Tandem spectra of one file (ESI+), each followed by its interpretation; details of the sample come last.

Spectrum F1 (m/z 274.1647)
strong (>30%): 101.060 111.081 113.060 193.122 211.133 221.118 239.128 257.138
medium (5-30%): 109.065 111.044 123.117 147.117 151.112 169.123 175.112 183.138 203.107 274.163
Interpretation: Likely formula C13H20O5 ([M+NH4]+, ion C13H24NO5+). Observed at 5.1 min.
Fragment ions: 274.163 C13H24NO5+ precursor; 257.138 C13H21O5+ (NH3 lost); 239.128 C13H19O4+ (H2O + NH3 lost); 221.118 C13H17O3+ (2 H2O + NH3 lost); 211.133 C12H19O3+ (CH5NO2 lost); 203.107 C13H15O2+ (H9NO3 lost); 193.122 C12H17O2+ (CH7NO3 lost); 183.138 C11H19O2+ (C2H5NO3 lost); 175.112 C12H15O+ (CH9NO4 lost); 169.123 C10H17O2+ (C3H7NO3 lost); 151.112 C10H15O+ (C3H9NO4 lost); 147.117 C11H15+ (C2H9NO5 lost); 123.117 C9H15+ (C4H9NO5 lost); 113.060 C6H9O2+ (C7H15NO3 lost); 111.081 C7H11O+ (C6H13NO4 lost); 111.044 C6H7O2+ (C7H17NO3 lost); 109.065 C7H9O+ (C6H15NO4 lost); 101.060 C5H9O2+ (C8H15NO3 lost)
Candidates for C13H20O5 [M+NH4]+, with the chance of each: CC1CC(C)(C2OC(=O)C(C)C(O)C2C)OC1=O (37%); CC(=O)C1(C)CC2(O)CC(C)(C(C)=O)OC2(C)O1 (8%); other (55%)

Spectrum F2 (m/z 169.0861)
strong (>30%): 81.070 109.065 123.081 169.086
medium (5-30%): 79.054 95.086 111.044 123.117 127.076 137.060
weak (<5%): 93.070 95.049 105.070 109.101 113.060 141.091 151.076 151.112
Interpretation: The ion is C9H13O3+. Observed at 5.1 min.
Fragment ions: 169.086 C9H13O3+ precursor; 151.076 C9H11O2+ (H2O lost); 137.060 C8H9O2+ (CH4O lost); 127.076 C7H11O2+ (C2H2O lost); 123.081 C8H11O+ (CH2O2 lost); 113.060 C6H9O2+ (C3H4O lost); 111.044 C6H7O2+ (C3H6O lost); 109.065 C7H9O+ (C2H4O2 lost); 95.086 C7H11+ (C2H2O3 lost); 81.070 C6H9+ (C3H4O3 lost); 79.054 C6H7+ (C3H6O3 lost)

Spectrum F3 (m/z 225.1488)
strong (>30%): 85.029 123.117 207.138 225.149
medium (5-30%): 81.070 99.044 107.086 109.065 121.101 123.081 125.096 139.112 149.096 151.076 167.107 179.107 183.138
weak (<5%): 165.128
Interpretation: The ion is C13H21O3+. Observed at 5.2 min.
Fragment ions: 225.149 C13H21O3+ precursor; 207.138 C13H19O2+ (H2O lost); 183.138 C11H19O2+ (C2H2O lost); 179.107 C11H15O2+ (C2H6O lost); 167.107 C10H15O2+ (C3H6O lost); 165.128 C11H17O+ (C2H4O2 lost); 151.076 C9H11O2+ (C4H10O lost); 149.096 C10H13O+ (C3H8O2 lost); 139.112 C9H15O+ (C4H6O2 lost); 125.096 C8H13O+ (C5H8O2 lost); 123.117 C9H15+ (C4H6O3 lost); 123.081 C8H11O+ (C5H10O2 lost); 121.101 C9H13+ (C4H8O3 lost); 109.065 C7H9O+ (C6H12O2 lost); 107.086 C8H11+ (C5H10O3 lost); 99.044 C5H7O2+ (C8H14O lost); 85.029 C4H5O2+ (C9H16O lost); 81.070 C6H9+ (C7H12O3 lost)

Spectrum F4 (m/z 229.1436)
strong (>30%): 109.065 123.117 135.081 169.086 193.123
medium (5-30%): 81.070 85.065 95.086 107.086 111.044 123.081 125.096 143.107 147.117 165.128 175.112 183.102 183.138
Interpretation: Likely formula C12H20O4 ([M+H]+, ion C12H21O4+). Observed at 5.3 min.
Fragment ions: 193.123 C12H17O2+ (2 H2O lost); 183.138 C11H19O2+ (CH2O2 lost); 183.102 C10H15O3+ (C2H6O lost); 175.112 C12H15O+ (3 H2O lost); 169.086 C9H13O3+ (C3H8O lost); 165.128 C11H17O+ (CH2O2 + H2O lost); 147.117 C11H15+ (CH6O4 lost); 143.107 C8H15O2+ (C4H6O2 lost); 135.081 C9H11O+ (C3H10O3 lost); 125.096 C8H13O+ (C4H8O3 lost); 123.117 C9H15+ (C3H6O4 lost); 123.081 C8H11O+ (C4H10O3 lost); 111.044 C6H7O2+ (C6H14O2 lost); 109.065 C7H9O+ (C5H12O3 lost); 107.086 C8H11+ (C4H10O4 lost); 95.086 C7H11+ (C5H10O4 lost); 85.065 C5H9O+ (C7H12O3 lost); 81.070 C6H9+ (C6H12O4 lost)

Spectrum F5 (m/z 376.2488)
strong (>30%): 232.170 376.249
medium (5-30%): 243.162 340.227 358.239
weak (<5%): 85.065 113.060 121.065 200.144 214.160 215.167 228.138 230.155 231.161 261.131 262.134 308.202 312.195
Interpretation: The ion is C22H34NO4+. Observed at 5.3 min.
Fragment ions: 376.249 C22H34NO4+ precursor; 358.239 C22H32NO3+ (H2O lost); 340.227 C22H30NO2+ (2 H2O lost); 243.162 C16H21NO+•; 232.170 C15H22NO+ (C7H12O3 lost); 228.138 C15H18NO+ (C7H16O3 lost); 200.144 C14H18N+ (C8H16O4 lost); 121.065 C8H9O+; 113.060 C6H9O2+; 85.065 C5H9O+

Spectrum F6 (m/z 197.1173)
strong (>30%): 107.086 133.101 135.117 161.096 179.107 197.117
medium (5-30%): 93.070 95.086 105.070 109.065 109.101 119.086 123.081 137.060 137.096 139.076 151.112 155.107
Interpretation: C11H16O3, seen as [M+H]+. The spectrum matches Loliolide, CC12CC(O)CC(C)(C)C1=CC(=O)O2 (MSI level 2). (Benzofurans). Observed at 5.3 min.
Fragment ions: 197.117 C11H17O3+ precursor; 179.107 C11H15O2+ (H2O lost); 161.096 C11H13O+ (2 H2O lost); 151.112 C10H15O+ (CH2O2 lost); 137.096 C9H13O+ (C2H4O2 lost); 137.060 C8H9O2+ (C3H8O lost); 135.117 C10H15+ (CH2O3 lost); 133.101 C10H13+ (CH2O2 + H2O lost); 123.081 C8H11O+ (C3H6O2 lost); 119.086 C9H11+ (C2H6O3 lost); 109.101 C8H13+ (C3H4O3 lost); 109.065 C7H9O+ (C4H8O2 lost); 107.086 C8H11+ (C3H6O3 lost); 105.070 C8H9+ (C3H8O3 lost); 95.086 C7H11+ (C4H6O3 lost); 93.070 C7H9+ (C4H8O3 lost)

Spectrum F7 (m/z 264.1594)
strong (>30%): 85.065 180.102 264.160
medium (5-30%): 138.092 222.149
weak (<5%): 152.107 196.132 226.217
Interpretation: The ion is C15H22NO3+. Observed at 5.3 min.
Fragment ions: 264.160 C15H22NO3+ precursor; 222.149 C13H20NO2+ (C2H2O lost); 180.102 C10H14NO2+ (C5H8O lost); 138.092 C8H12NO+ (C7H10O2 lost); 85.065 C5H9O+ (C10H13NO2 lost)

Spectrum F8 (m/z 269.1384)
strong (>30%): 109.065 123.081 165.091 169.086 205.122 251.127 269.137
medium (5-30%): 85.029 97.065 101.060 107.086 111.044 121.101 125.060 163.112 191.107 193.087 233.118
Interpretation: Not annotated. Observed at 5.4 min.

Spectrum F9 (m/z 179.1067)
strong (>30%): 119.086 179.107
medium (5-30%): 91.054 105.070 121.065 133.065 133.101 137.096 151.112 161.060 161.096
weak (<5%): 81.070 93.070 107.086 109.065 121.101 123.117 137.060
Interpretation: The ion is C11H15O2+. Observed at 5.5 min.
Fragment ions: 179.107 C11H15O2+ precursor; 161.096 C11H13O+ (H2O lost); 151.112 C10H15O+ (CO lost); 137.096 C9H13O+ (C2H2O lost); 133.101 C10H13+ (CH2O2 lost); 133.065 C9H9O+ (C2H6O lost); 121.101 C9H13+ (C2H2O2 lost); 121.065 C8H9O+ (C3H6O lost); 119.086 C9H11+ (C2H4O2 lost); 109.065 C7H9O+ (C4H6O lost); 107.086 C8H11+ (C3H4O2 lost); 105.070 C8H9+ (C3H6O2 lost); 93.070 C7H9+ (C4H6O2 lost); 91.054 C7H7+ (C4H8O2 lost)

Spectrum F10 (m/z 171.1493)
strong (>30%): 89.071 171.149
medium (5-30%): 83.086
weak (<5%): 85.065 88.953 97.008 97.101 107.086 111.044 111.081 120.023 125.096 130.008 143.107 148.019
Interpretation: Likely formula C9H18N2O ([M+H]+, ion C9H19N2O+). Observed at 5.5 min.
Fragment ions: 171.149 C9H19N2O+ precursor; 125.096 C8H13O+ (CH6N2 lost); 89.071 C3H9N2O+ (C6H10 lost); 83.086 C6H11+ (C3H8N2O lost)
Candidates for C9H18N2O [M+H]+, with the chance of each: 2-amino-N-cyclohexylpropanamide, CC(N)C(=O)NC1CCCCC1 (8%); 2-(methylamino)-N-(1-methylcyclopentyl)acetamide, CNCC(=O)NC1(C)CCCC1 (4%); 1-Cyclohexyl-3-ethylurea, CCNC(=O)NC1CCCCC1 (4%); other (84%)

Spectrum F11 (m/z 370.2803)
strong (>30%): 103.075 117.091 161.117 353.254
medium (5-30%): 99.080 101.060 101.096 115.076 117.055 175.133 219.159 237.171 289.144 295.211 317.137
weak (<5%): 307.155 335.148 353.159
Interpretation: Likely formula C17H36O7 ([M+NH4]+, ion C17H40NO7+). Observed at 5.6 min.
Fragment ions: 353.254 C17H37O7+ (NH3 lost); 295.211 C14H31O6+ (C3H9NO lost); 237.171 C11H25O5+ (C6H15NO2 lost); 175.133 C9H19O3+ (C8H21NO4 lost); 161.117 C8H17O3+; 117.091 C6H13O2+; 117.055 C5H9O3+; 115.076 C6H11O2+; 103.075 C5H11O2+; 101.096 C6H13O+; 101.060 C5H9O2+; 99.080 C6H11O+
Candidates for C17H36O7 [M+NH4]+, with the chance of each: CC(O)COC(C)COC(C)COC(C)COC(C)COCCO (in silico) (7%); OCCCOCCCOCCCOCCCOCCOCCCO (in silico) (3%); other (90%)

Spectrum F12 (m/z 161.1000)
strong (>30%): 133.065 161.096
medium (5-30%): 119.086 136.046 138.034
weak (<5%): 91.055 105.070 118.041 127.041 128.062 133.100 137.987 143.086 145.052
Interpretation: No annotation. Observed at 5.6 min.

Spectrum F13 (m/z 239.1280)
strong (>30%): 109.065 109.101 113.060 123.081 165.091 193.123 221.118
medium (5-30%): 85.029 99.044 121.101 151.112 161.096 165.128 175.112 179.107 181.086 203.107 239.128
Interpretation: Likely formula C13H18O4 ([M+H]+, ion C13H19O4+). Observed at 5.7 min.
Fragment ions: 239.128 C13H19O4+ precursor; 221.118 C13H17O3+ (H2O lost); 203.107 C13H15O2+ (2 H2O lost); 193.123 C12H17O2+ (CH2O2 lost); 181.086 C10H13O3+ (C3H6O lost); 179.107 C11H15O2+ (C2H4O2 lost); 175.112 C12H15O+ (CH2O2 + H2O lost); 165.128 C11H17O+ (C2H2O3 lost); 165.091 C10H13O2+ (C3H6O2 lost); 161.096 C11H13O+ (C2H6O3 lost); 151.112 C10H15O+ (C3H4O3 lost); 123.081 C8H11O+ (C5H8O3 lost); 121.101 C9H13+ (C4H6O4 lost); 113.060 C6H9O2+ (C7H10O2 lost); 109.101 C8H13+ (C5H6O4 lost); 109.065 C7H9O+ (C6H10O3 lost); 99.044 C5H7O2+ (C8H12O2 lost); 85.029 C4H5O2+ (C9H14O2 lost)

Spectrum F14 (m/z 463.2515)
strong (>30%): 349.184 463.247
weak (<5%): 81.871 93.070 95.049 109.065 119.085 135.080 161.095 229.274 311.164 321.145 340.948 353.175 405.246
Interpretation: No annotation. Observed at 5.7 min.

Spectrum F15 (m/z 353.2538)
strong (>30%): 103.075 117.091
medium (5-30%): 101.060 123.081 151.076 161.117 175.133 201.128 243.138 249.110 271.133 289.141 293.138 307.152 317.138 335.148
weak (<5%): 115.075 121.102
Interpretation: Likely formula C17H36O7 ([M+H]+, ion C17H37O7+). Observed at 5.7 min.
Fragment ions: 175.133 C9H19O3+ (C8H18O4 lost); 161.117 C8H17O3+ (C9H20O4 lost); 151.076 C9H11O2+; 123.081 C8H11O+; 121.102 C9H13+; 117.091 C6H13O2+; 115.075 C6H11O2+; 103.075 C5H11O2+; 101.060 C5H9O2+

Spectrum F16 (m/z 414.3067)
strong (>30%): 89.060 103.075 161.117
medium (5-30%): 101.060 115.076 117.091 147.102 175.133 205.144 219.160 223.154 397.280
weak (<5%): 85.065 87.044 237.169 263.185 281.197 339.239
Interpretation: Likely formula C19H40O8 ([M+NH4]+, ion C19H44NO8+). Class: Organooxygen compounds. Observed at 5.7 min.
Fragment ions: 397.280 C19H41O8+ (NH3 lost); 339.239 C16H35O7+ (C3H9NO lost); 223.154 C10H23O5+ (C9H21NO3 lost); 219.160 C11H23O4+ (C8H21NO4 lost); 205.144 C10H21O4+; 175.133 C9H19O3+; 161.117 C8H17O3+; 147.102 C7H15O3+; 117.091 C6H13O2+; 115.076 C6H11O2+; 103.075 C5H11O2+; 101.060 C5H9O2+; 89.060 C4H9O2+; 87.044 C4H7O2+

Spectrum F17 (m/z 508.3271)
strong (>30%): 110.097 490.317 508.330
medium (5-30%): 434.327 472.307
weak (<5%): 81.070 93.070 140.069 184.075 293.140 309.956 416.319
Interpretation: The ion is C28H46NO7+. Observed at 5.8 min.
Fragment ions: 508.330 C28H46NO7+ precursor; 490.317 C28H44NO6+ (H2O lost); 472.307 C28H42NO5+ (2 H2O lost); 434.327 C26H44NO4+ (C2H2O3 lost); 110.097 C7H12N+; 93.070 C7H9+; 81.070 C6H9+

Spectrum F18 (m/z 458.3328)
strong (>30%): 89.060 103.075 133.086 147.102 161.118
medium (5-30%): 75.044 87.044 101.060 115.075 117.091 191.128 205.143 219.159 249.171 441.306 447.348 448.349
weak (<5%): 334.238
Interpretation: Likely formula C21H44O9 ([M+NH4]+, ion C21H48NO9+). Class: Organooxygen compounds. Observed at 5.8 min.
Fragment ions: 441.306 C21H45O9+ (NH3 lost); 249.171 C12H25O5+; 219.159 C11H23O4+; 205.143 C10H21O4+; 191.128 C9H19O4+; 161.118 C8H17O3+; 147.102 C7H15O3+; 133.086 C6H13O3+; 117.091 C6H13O2+; 115.075 C6H11O2+; 103.075 C5H11O2+; 101.060 C5H9O2+; 89.060 C4H9O2+; 87.044 C4H7O2+; 75.044 C3H7O2+

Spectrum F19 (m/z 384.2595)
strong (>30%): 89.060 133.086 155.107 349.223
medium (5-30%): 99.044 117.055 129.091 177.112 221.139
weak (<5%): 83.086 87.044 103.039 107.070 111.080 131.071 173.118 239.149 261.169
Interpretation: Likely formula C17H34O8 ([M+NH4]+, ion C17H38NO8+). Observed at 5.9 min.
Fragment ions: 349.223 C17H33O7+ (H2O + NH3 lost); 221.139 C10H21O5+ (C7H17NO3 lost); 177.112 C8H17O4+; 173.118 C9H17O3+; 155.107 C9H15O2+; 133.086 C6H13O3+; 129.091 C7H13O2+; 117.055 C5H9O3+; 99.044 C5H7O2+; 89.060 C4H9O2+; 87.044 C4H7O2+; 83.086 C6H11+

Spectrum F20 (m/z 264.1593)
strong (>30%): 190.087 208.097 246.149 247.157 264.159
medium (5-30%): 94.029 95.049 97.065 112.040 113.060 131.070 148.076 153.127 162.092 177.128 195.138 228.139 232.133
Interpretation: The ion is C15H22NO3+. Observed at 5.9 min.
Fragment ions: 264.159 C15H22NO3+ precursor; 247.157 C15H21NO2+•; 246.149 C15H20NO2+ (H2O lost); 232.133 C14H18NO2+ (CH4O lost); 228.139 C15H18NO+ (2 H2O lost); 208.097 C11H14NO3+ (C4H8 lost); 195.138 C12H19O2+ (C3H3NO lost); 190.087 C11H12NO2+ (C4H10O lost); 177.128 C12H17O+ (C3H5NO2 lost); 162.092 C10H12NO+ (C5H10O2 lost); 153.127 C10H17O+ (C5H5NO2 lost); 148.076 C9H10NO+ (C6H12O2 lost); 131.070 C6H11O3+ (C9H11N lost); 113.060 C6H9O2+ (C9H13NO lost); 112.040 C5H6NO2+ (C10H16O lost); 97.065 C6H9O+ (C9H13NO2 lost); 95.049 C6H7O+ (C9H15NO2 lost); 94.029 C5H4NO+ (C10H18O2 lost)

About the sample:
Source: Pseudo-nitzschia multiseries
MS platform: Q-Exactive
Preparation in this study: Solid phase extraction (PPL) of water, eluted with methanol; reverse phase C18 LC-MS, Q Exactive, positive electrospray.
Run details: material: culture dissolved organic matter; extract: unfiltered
Dataset: Pseudonitzschia Metabolomes
